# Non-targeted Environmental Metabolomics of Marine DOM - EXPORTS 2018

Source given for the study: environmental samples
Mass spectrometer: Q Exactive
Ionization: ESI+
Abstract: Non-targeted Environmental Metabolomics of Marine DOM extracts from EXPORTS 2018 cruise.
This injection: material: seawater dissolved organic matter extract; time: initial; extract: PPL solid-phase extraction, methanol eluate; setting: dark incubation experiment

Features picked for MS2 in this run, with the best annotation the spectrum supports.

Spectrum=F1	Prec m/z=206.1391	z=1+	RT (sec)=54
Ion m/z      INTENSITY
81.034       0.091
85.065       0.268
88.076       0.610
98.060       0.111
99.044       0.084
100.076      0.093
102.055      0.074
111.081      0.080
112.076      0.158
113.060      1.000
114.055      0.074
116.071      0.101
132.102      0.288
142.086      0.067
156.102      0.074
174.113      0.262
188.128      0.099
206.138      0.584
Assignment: Composition C9H20NO4+; not identified further. Confidence 1.00.
Annotated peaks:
206.138 precursor
188.128 C9H18NO3+ loss of H2O
174.113 C8H16NO3+ loss of CH4O
156.102 C8H14NO2+ loss of CH6O2
142.086 C7H12NO2+ loss of C2H8O2
132.102 C6H14NO2+ loss of C3H6O2
116.071 C5H10NO2+ loss of C4H10O2
113.060 C6H9O2+ loss of C3H11NO2
112.076 C6H10NO+ loss of C3H10O3
111.081 C7H11O+ loss of C2H9NO3
102.055 C4H8NO2+
100.076 C5H10NO+
99.044 C5H7O2+
98.060 C5H8NO+
88.076 C4H10NO+
85.065 C5H9O+
81.034 C5H5O+

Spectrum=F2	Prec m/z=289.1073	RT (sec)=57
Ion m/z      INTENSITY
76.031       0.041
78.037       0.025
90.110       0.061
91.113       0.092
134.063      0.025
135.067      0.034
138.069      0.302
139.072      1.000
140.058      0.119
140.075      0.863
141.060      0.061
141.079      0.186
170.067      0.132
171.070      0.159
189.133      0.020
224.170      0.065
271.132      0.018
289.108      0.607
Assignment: Not annotated.

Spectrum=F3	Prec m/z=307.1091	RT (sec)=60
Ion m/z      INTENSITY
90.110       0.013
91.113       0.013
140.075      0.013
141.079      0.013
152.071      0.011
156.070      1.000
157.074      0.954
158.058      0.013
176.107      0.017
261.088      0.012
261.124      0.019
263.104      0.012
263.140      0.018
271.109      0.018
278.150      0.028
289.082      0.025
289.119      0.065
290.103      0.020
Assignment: Unassigned.

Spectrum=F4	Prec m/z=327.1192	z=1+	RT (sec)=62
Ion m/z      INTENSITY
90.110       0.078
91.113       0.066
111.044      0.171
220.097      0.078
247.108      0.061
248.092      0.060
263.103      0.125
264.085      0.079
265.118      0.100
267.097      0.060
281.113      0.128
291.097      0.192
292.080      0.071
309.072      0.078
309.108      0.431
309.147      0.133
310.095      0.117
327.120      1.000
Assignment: Likely formula C14H18N2O7 ([M+H]+, ion C14H19N2O7+). Confidence 0.74.
Annotated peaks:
327.120 precursor
309.108 C14H17N2O6+ loss of H2O
291.097 C14H15N2O5+ loss of 2 H2O
281.113 C13H17N2O5+ loss of CH2O2
267.097 C12H15N2O5+ loss of C2H4O2
265.118 C13H17N2O4+ loss of CH2O3
263.103 C13H15N2O4+ loss of CH2O2 + H2O
248.092 C13H14NO4+ loss of CH5NO3
247.108 C13H15N2O3+ loss of CH4O4
220.097 C12H14NO3+
111.044 C6H7O2+

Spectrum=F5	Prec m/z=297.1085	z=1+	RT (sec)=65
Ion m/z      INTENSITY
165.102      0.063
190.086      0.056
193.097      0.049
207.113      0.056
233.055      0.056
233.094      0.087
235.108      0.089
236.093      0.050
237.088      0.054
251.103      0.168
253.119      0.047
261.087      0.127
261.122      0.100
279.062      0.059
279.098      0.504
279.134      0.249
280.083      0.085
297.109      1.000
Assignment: Composition C13H17N2O6+; not identified further. Confidence 1.00.
Annotated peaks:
297.109 precursor
279.098 C13H15N2O5+ loss of H2O
261.087 C13H13N2O4+ loss of 2 H2O
253.119 C12H17N2O4+ loss of CO2
251.103 C12H15N2O4+ loss of CH2O2
236.093 C12H14NO4+ loss of CH3NO2
235.108 C12H15N2O3+ loss of CH2O3
233.055 C11H9N2O4+ loss of C2H8O2
207.113 C11H15N2O2+ loss of C2H2O4
193.097 C10H13N2O2+
190.086 C11H12NO2+
165.102 C9H13N2O+
